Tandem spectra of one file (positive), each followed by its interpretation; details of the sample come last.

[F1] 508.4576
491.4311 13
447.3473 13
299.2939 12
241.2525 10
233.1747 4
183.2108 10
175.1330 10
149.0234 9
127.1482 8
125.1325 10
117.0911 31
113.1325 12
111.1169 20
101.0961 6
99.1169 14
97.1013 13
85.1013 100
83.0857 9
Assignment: Likely formula C28H58O6 ([M+NH4]+, ion C28H62NO6+). (p = 0.96). RT 6.1 min.
Fragment ions: 83.0857 = C6H11+; 85.1013 = C6H13+; 97.1013 = C7H13+; 99.1169 = C7H15+; 101.0961 = C6H13O+; 111.1169 = C8H15+; 113.1325 = C8H17+; 117.0911 = C6H13O2+; 125.1325 = C9H17+; 127.1482 = C9H19+; 175.1330 = C9H19O3+; 183.2108 = C13H27+; 233.1747 = C12H25O4+; 241.2525 = C16H33O+; 491.4311 = C28H59O6+
Possible structures for C28H58O6 [M+NH4]+ (probability): CCCCCCCCCCCCCOCC(C)OCC(C)OCC(C)OCC(C)OCC(C)O (in silico), p=17%; not listed, p=83%

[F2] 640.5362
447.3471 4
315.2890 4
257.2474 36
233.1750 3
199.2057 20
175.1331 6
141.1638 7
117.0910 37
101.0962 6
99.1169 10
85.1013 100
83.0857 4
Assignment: Likely formula C34H70O9 ([M+NH4]+, ion C34H74NO9+). Likely class: Organooxygen compounds. (p = 0.91). RT 6.1 min.
Fragment ions: 83.0857 = C6H11+; 85.1013 = C6H13+; 99.1169 = C7H15+; 101.0962 = C6H13O+; 117.0910 = C6H13O2+; 141.1638 = C10H21+; 175.1331 = C9H19O3+; 199.2057 = C13H27O+; 257.2474 = C16H33O2+
Possible structures for C34H70O9 [M+NH4]+ (probability): CCCCCCCCCCOCC(C)OCC(C)OCC(C)OCC(C)OCC(C)OCC(C)OCC(C)OCC(C)O (in silico), p=19%; not listed, p=81%

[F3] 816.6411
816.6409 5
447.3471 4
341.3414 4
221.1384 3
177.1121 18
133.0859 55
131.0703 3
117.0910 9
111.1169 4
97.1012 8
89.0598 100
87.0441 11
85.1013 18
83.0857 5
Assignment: Likely formula C42H86O13 ([M+NH4]+, ion C42H90NO13+). Likely class: Organooxygen compounds. (p = 0.97). RT 6.2 min.
Fragment ions: 83.0857 = C6H11+; 85.1013 = C6H13+; 87.0441 = C4H7O2+; 89.0598 = C4H9O2+; 97.1012 = C7H13+; 111.1169 = C8H15+; 117.0910 = C6H13O2+; 133.0859 = C6H13O3+; 177.1121 = C8H17O4+; 341.3414 = C22H45O2+; 816.6409 = C42H90NO13+ (precursor)
Possible structures for C42H86O13 [M+NH4]+ (probability): CCCCCCCCCCCCCCCCCCOCCOCCOCCOCCOCCOCCOCCOCCOCCOCCOCCOCCO, p=30%; not listed, p=70%

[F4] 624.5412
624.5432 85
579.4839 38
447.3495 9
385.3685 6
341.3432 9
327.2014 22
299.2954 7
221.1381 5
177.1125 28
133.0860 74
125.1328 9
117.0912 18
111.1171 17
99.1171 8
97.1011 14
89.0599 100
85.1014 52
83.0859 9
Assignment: Likely formula C34H70O8 ([M+NH4]+, ion C34H74NO8+). (p = 0.95). RT 6.3 min.
Fragment ions: 83.0859 = C6H11+; 85.1014 = C6H13+; 97.1011 = C7H13+; 99.1171 = C7H15+; 111.1171 = C8H15+; 117.0912 = C6H13O2+; 125.1328 = C9H17+; 299.2954 = C19H39O2+; 327.2014 = C14H31O8+; 341.3432 = C22H45O2+; 579.4839 = C32H67O8+; 624.5432 = C34H74NO8+ (precursor)
Possible structures for C34H70O8 [M+NH4]+ (probability): CCCCCCCCCCCCCCCCCCCCOCCOCCOCCOCCOCCOCCOCCO (in silico), p=16%; CC(C)CCCC(C)CCCC(C)CCCC(C)CCOCCOCCOCCOCCOCCOCCOCCO, p=6%; not listed, p=78%

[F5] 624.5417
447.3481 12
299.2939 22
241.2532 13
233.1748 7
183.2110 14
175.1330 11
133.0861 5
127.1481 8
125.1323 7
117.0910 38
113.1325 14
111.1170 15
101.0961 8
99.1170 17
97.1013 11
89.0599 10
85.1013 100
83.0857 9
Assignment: Likely formula C34H70O8 ([M+NH4]+, ion C34H74NO8+). Likely class: Organooxygen compounds. (p = 0.96). RT 6.4 min.
Fragment ions: 83.0857 = C6H11+; 85.1013 = C6H13+; 97.1013 = C7H13+; 99.1170 = C7H15+; 101.0961 = C6H13O+; 111.1170 = C8H15+; 113.1325 = C8H17+; 117.0910 = C6H13O2+; 125.1323 = C9H17+; 127.1481 = C9H19+; 175.1330 = C9H19O3+; 183.2110 = C13H27+; 233.1748 = C12H25O4+; 241.2532 = C16H33O+; 299.2939 = C19H39O2+
Possible structures for C34H70O8 [M+NH4]+ (probability): CCCCCCCCCCCCCOCC(C)OCC(C)OCC(C)OCC(C)OCC(C)OCC(C)OCC(C)O (in silico), p=21%; not listed, p=79%

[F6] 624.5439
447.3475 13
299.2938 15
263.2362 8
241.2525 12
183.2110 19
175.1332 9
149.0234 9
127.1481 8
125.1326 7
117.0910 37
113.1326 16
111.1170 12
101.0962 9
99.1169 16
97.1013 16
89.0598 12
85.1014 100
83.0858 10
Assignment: Likely formula C34H70O8 ([M+NH4]+, ion C34H74NO8+). (p = 0.95). RT 6.4 min.
Fragment ions: 83.0858 = C6H11+; 85.1014 = C6H13+; 97.1013 = C7H13+; 99.1169 = C7H15+; 101.0962 = C6H13O+; 111.1170 = C8H15+; 113.1326 = C8H17+; 117.0910 = C6H13O2+; 125.1326 = C9H17+; 127.1481 = C9H19+; 175.1332 = C9H19O3+; 183.2110 = C13H27+; 241.2525 = C16H33O+; 263.2362 = C18H31O+; 299.2938 = C19H39O2+
Possible structures for C34H70O8 [M+NH4]+ (probability): CCCCCCCCCCCCCOCC(C)OCC(C)OCC(C)OCC(C)OCC(C)OCC(C)OCC(C)O (in silico), p=21%; not listed, p=79%

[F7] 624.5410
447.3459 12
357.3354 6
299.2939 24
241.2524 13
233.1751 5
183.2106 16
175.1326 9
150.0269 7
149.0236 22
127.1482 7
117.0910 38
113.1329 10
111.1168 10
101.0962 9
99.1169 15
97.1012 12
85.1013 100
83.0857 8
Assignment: Likely formula C34H70O8 ([M+NH4]+, ion C34H74NO8+). (p = 0.96). RT 6.5 min.
Fragment ions: 83.0857 = C6H11+; 85.1013 = C6H13+; 97.1012 = C7H13+; 99.1169 = C7H15+; 101.0962 = C6H13O+; 111.1168 = C8H15+; 113.1329 = C8H17+; 117.0910 = C6H13O2+; 127.1482 = C9H19+; 175.1326 = C9H19O3+; 183.2106 = C13H27+; 233.1751 = C12H25O4+; 241.2524 = C16H33O+; 299.2939 = C19H39O2+
Possible structures for C34H70O8 [M+NH4]+ (probability): CCCCCCCCCCCCCOCC(C)OCC(C)OCC(C)OCC(C)OCC(C)OCC(C)OCC(C)O (in silico), p=21%; not listed, p=79%

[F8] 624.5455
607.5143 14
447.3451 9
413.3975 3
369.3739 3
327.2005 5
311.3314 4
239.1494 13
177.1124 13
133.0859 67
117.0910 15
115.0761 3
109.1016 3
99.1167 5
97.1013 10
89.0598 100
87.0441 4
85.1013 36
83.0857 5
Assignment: Likely formula C34H70O8 ([M+NH4]+, ion C34H74NO8+). (p = 0.93). RT 6.7 min.
Fragment ions: 83.0857 = C6H11+; 85.1013 = C6H13+; 97.1013 = C7H13+; 99.1167 = C7H15+; 117.0910 = C6H13O2+; 239.1494 = C10H23O6+; 311.3314 = C21H43O+; 327.2005 = C14H31O8+; 607.5143 = C34H71O8+
Possible structures for C34H70O8 [M+NH4]+ (probability): CCCCCCCCCCCCCCCCCCCCOCCOCCOCCOCCOCCOCCOCCO (in silico), p=16%; CC(C)CCCC(C)CCCC(C)CCCC(C)CCOCCOCCOCCOCCOCCOCCOCCO, p=6%; not listed, p=78%

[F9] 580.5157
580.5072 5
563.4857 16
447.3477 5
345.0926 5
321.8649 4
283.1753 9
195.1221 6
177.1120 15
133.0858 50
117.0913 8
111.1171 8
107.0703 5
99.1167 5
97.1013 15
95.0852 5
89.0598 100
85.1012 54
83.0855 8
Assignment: Likely formula C32H66O7 ([M+NH4]+, ion C32H70NO7+). (p = 0.98). RT 6.7 min.
Fragment ions: 83.0855 = C6H11+; 85.1012 = C6H13+; 95.0852 = C7H11+; 97.1013 = C7H13+; 99.1167 = C7H15+; 107.0703 = C4H11O3+; 111.1171 = C8H15+; 117.0913 = C6H13O2+; 195.1221 = C8H19O5+; 283.1753 = C12H27O7+; 563.4857 = C32H67O7+
Possible structures for C32H66O7 [M+NH4]+ (probability): CCCCCCCCCCCCCCCCCCCCOCCOCCOCCOCCOCCOCCO (in silico), p=10%; not listed, p=90%

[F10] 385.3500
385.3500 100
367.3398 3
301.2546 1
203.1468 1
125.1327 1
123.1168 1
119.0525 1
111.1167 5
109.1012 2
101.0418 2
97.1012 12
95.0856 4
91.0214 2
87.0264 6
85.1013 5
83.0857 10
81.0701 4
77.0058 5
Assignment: Tentative composition C24H49OS+. (p = 0.73). RT 6.8 min.
Fragment ions: 77.0058 = C2H5OS+; 81.0701 = C6H9+; 83.0857 = C6H11+; 85.1013 = C6H13+; 87.0264 = C4H7S+; 91.0214 = C3H7OS+; 95.0856 = C7H11+; 97.1012 = C7H13+; 101.0418 = C5H9S+; 109.1012 = C8H13+; 111.1167 = C8H15+; 119.0525 = C5H11OS+; 123.1168 = C9H15+; 125.1327 = C9H17+; 203.1468 = C11H23OS+; 301.2546 = C18H37OS+; 367.3398 = C24H47S+; 385.3500 = C24H49OS+ (precursor)

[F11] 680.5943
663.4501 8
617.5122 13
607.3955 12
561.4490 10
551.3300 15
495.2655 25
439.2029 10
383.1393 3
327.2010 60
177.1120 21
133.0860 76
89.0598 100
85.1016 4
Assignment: No annotation. RT 6.8 min.

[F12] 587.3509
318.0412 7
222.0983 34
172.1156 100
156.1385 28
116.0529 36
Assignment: Unassigned. RT 6.9 min.

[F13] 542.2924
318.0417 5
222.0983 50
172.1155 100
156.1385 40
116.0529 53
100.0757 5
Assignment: No annotation. RT 6.9 min.

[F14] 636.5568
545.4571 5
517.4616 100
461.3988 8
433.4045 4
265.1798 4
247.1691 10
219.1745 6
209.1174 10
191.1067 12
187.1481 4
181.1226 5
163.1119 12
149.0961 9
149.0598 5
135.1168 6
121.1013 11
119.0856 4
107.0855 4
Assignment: Likely formula C39H70O5 ([M+NH4]+, ion C39H74NO5+). (p = 0.92). RT 7.1 min.
Fragment ions: 121.1013 = C9H13+; 135.1168 = C10H15+; 149.0598 = C9H9O2+; 149.0961 = C10H13O+; 163.1119 = C11H15O+; 181.1226 = C11H17O2+; 187.1481 = C14H19+; 191.1067 = C12H15O2+; 209.1174 = C12H17O3+; 219.1745 = C15H23O+; 247.1691 = C16H23O2+; 433.4045 = C29H53O2+; 461.3988 = C30H53O3+; 517.4616 = C34H61O3+

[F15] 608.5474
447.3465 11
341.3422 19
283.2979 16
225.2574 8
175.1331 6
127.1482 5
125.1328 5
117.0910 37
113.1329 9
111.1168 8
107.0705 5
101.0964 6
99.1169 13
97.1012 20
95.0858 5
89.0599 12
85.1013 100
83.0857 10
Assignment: Likely formula C34H70O7 ([M+NH4]+, ion C34H74NO7+). (p = 0.96). RT 7.2 min.
Fragment ions: 83.0857 = C6H11+; 85.1013 = C6H13+; 95.0858 = C7H11+; 97.1012 = C7H13+; 99.1169 = C7H15+; 101.0964 = C6H13O+; 107.0705 = C4H11O3+; 111.1168 = C8H15+; 113.1329 = C8H17+; 117.0910 = C6H13O2+; 125.1328 = C9H17+; 127.1482 = C9H19+; 175.1331 = C9H19O3+; 225.2574 = C16H33+
Possible structures for C34H70O7 [M+NH4]+ (probability): CCCCCCCCCCCCCCCCOCC(C)OCC(C)OCC(C)OCC(C)OCC(C)OCC(C)O (in silico), p=21%; not listed, p=79%

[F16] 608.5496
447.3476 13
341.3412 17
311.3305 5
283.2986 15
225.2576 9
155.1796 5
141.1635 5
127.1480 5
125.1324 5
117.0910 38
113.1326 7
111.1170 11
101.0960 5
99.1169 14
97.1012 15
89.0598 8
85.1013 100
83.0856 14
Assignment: Likely formula C34H70O7 ([M+NH4]+, ion C34H74NO7+). (p = 0.95). RT 7.2 min.
Fragment ions: 83.0856 = C6H11+; 85.1013 = C6H13+; 97.1012 = C7H13+; 99.1169 = C7H15+; 101.0960 = C6H13O+; 111.1170 = C8H15+; 113.1326 = C8H17+; 117.0910 = C6H13O2+; 125.1324 = C9H17+; 127.1480 = C9H19+; 141.1635 = C10H21+; 155.1796 = C11H23+; 225.2576 = C16H33+; 283.2986 = C19H39O+; 311.3305 = C21H43O+
Possible structures for C34H70O7 [M+NH4]+ (probability): CCCCCCCCCCCCCCCCOCC(C)OCC(C)OCC(C)OCC(C)OCC(C)OCC(C)O (in silico), p=21%; not listed, p=79%

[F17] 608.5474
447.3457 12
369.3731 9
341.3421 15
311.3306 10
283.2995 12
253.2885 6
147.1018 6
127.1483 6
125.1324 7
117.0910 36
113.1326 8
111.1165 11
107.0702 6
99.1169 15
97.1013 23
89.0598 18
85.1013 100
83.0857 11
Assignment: Likely formula C34H70O7 ([M+NH4]+, ion C34H74NO7+). (p = 0.94). RT 7.2 min.
Fragment ions: 83.0857 = C6H11+; 85.1013 = C6H13+; 97.1013 = C7H13+; 99.1169 = C7H15+; 107.0702 = C4H11O3+; 111.1165 = C8H15+; 113.1326 = C8H17+; 117.0910 = C6H13O2+; 125.1324 = C9H17+; 127.1483 = C9H19+; 147.1018 = C7H15O3+; 253.2885 = C18H37+; 283.2995 = C19H39O+; 311.3306 = C21H43O+
Possible structures for C34H70O7 [M+NH4]+ (probability): CCCCCCCCCCCCCCCCOCC(C)OCC(C)OCC(C)OCC(C)OCC(C)OCC(C)O (in silico), p=21%; not listed, p=79%

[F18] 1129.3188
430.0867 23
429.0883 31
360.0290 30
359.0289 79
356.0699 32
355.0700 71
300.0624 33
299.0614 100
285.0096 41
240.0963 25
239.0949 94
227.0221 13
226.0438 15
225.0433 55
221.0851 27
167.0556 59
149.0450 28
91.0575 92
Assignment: Not annotated. RT 7.4 min.

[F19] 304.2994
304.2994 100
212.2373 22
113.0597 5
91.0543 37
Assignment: Benzododecinium, CCCCCCCCCCCC[N+](C)(C)Cc1ccccc1 or a close isomer (C21H38N, [M]+). Likely class: Benzene and substituted derivatives. (p = 0.93). RT 7.4 min.
Fragment ions: 91.0543 = C7H7+; 212.2373 = C14H30N+; 304.2994 = C21H38N+ (precursor)
Possible structures for C21H38N [M]+ (probability): Benzododecinium, CCCCCCCCCCCC[N+](C)(C)Cc1ccccc1, p=93%; not listed, p=7%

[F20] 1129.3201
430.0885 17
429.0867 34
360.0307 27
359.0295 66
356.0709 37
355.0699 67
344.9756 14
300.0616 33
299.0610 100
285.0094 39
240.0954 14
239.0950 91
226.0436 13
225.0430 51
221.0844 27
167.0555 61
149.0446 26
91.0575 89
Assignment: Unassigned. RT 7.5 min.

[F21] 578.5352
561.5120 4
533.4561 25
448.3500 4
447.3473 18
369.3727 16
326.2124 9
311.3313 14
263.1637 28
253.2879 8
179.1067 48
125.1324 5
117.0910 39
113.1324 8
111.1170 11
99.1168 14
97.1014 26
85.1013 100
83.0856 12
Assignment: Likely formula C33H68O6 ([M+NH4]+, ion C33H72NO6+). (p = 0.93). RT 7.6 min.
Fragment ions: 83.0856 = C6H11+; 85.1013 = C6H13+; 97.1014 = C7H13+; 99.1168 = C7H15+; 111.1170 = C8H15+; 113.1324 = C8H17+; 117.0910 = C6H13O2+; 125.1324 = C9H17+; 179.1067 = C11H15O2+; 253.2879 = C18H37+; 311.3313 = C21H43O+; 561.5120 = C33H69O6+
Possible structures for C33H68O6 [M+NH4]+ (probability): CCCCCCCCCCCCCCCCCCOCC(C)OCC(C)OCC(C)OCC(C)OCC(C)O, p=19%; CCCCCCCCCCCCCCCCCCOC(C)COC(C)COC(C)COC(C)COC(C)CO, p=11%; CC(C)CCCCCCCCCCCCCCCOCC(C)OCC(C)OCC(C)OCC(C)OCC(C)O (in silico), p=3%; not listed, p=67%

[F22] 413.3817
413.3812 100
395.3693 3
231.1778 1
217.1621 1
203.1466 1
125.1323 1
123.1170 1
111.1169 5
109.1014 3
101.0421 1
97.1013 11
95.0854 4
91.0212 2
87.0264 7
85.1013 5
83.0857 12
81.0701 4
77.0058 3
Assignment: Tentative composition C26H53OS+. (p = 0.84). RT 7.7 min.
Fragment ions: 77.0058 = C2H5OS+; 81.0701 = C6H9+; 83.0857 = C6H11+; 85.1013 = C6H13+; 87.0264 = C4H7S+; 91.0212 = C3H7OS+; 95.0854 = C7H11+; 97.1013 = C7H13+; 101.0421 = C5H9S+; 109.1014 = C8H13+; 111.1169 = C8H15+; 123.1170 = C9H15+; 125.1323 = C9H17+; 203.1466 = C11H23OS+; 217.1621 = C12H25OS+; 231.1778 = C13H27OS+; 395.3693 = C26H51S+; 413.3812 = C26H53OS+ (precursor)

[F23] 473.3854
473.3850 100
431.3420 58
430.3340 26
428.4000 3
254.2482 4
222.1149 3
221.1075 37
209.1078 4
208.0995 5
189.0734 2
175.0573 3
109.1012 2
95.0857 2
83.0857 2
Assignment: No confident match or formula. RT 7.7 min.

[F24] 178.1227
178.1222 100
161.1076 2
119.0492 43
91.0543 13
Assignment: The ion is C11H16NO+. (p = 0.96). RT 7.7 min.
Fragment ions: 91.0543 = C7H7+; 119.0492 = C8H7O+; 178.1222 = C11H16NO+ (precursor)

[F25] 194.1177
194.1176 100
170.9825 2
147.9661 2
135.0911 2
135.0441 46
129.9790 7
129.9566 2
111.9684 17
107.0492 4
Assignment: The ion is C11H16NO2+. (p = 1.00). RT 7.7 min.
Fragment ions: 107.0492 = C7H7O+; 135.0441 = C8H7O2+; 194.1176 = C11H16NO2+ (precursor)
Possible structures for C11H16NO2 [M]+ (probability): (4-carboxyphenyl)methyl-trimethylazanium, C[N+](C)(C)Cc1ccc(C(=O)O)cc1, p=37%; not listed, p=63%

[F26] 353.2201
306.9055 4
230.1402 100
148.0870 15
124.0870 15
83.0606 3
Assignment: Not annotated. RT 7.8 min.

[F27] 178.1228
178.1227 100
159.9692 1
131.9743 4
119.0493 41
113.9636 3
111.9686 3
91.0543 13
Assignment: The ion is C11H16NO+. (p = 1.00). RT 7.8 min.
Fragment ions: 91.0543 = C7H7+; 119.0493 = C8H7O+; 178.1227 = C11H16NO+ (precursor)
Possible structures for C11H16NO [M]+ (probability): [(E)-2-(4-hydroxyphenyl)ethenyl]-trimethylazanium, C[N+](C)(C)C=Cc1ccc(O)cc1, p=12%; trimethyl(phenacyl)azanium, C[N+](C)(C)CC(=O)c1ccccc1, p=10%; trimethyl-(4-methylbenzoyl)azanium, Cc1ccc(C(=O)[N+](C)(C)C)cc1, p=6%; (2-formylphenyl)methyl-trimethylazanium, C[N+](C)(C)Cc1ccccc1C=O, p=5%; not listed, p=67%

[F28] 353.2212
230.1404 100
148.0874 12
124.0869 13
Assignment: No confident match or formula. RT 7.9 min.

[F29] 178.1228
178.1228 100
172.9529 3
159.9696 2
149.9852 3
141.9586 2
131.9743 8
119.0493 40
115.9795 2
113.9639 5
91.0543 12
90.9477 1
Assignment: The ion is C11H16NO+. (p = 1.00). RT 7.9 min.
Fragment ions: 91.0543 = C7H7+; 119.0493 = C8H7O+; 178.1228 = C11H16NO+ (precursor)
Possible structures for C11H16NO [M]+ (probability): [(E)-2-(4-hydroxyphenyl)ethenyl]-trimethylazanium, C[N+](C)(C)C=Cc1ccc(O)cc1, p=12%; trimethyl(phenacyl)azanium, C[N+](C)(C)CC(=O)c1ccccc1, p=10%; trimethyl-(4-methylbenzoyl)azanium, Cc1ccc(C(=O)[N+](C)(C)C)cc1, p=6%; (2-formylphenyl)methyl-trimethylazanium, C[N+](C)(C)Cc1ccccc1C=O, p=5%; not listed, p=67%

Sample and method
Sample origin: Amycolatopsis
Instrument: Q-Exactive
Study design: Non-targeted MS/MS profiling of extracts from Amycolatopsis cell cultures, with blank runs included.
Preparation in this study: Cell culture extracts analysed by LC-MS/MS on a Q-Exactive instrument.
Sample metadata: material: cell culture extract; method: Q-Exactive LC-MS/MS
Study: Amycolatopsis Extracts
Tags: Amycolatopsis, LC-MS/MS, extracts
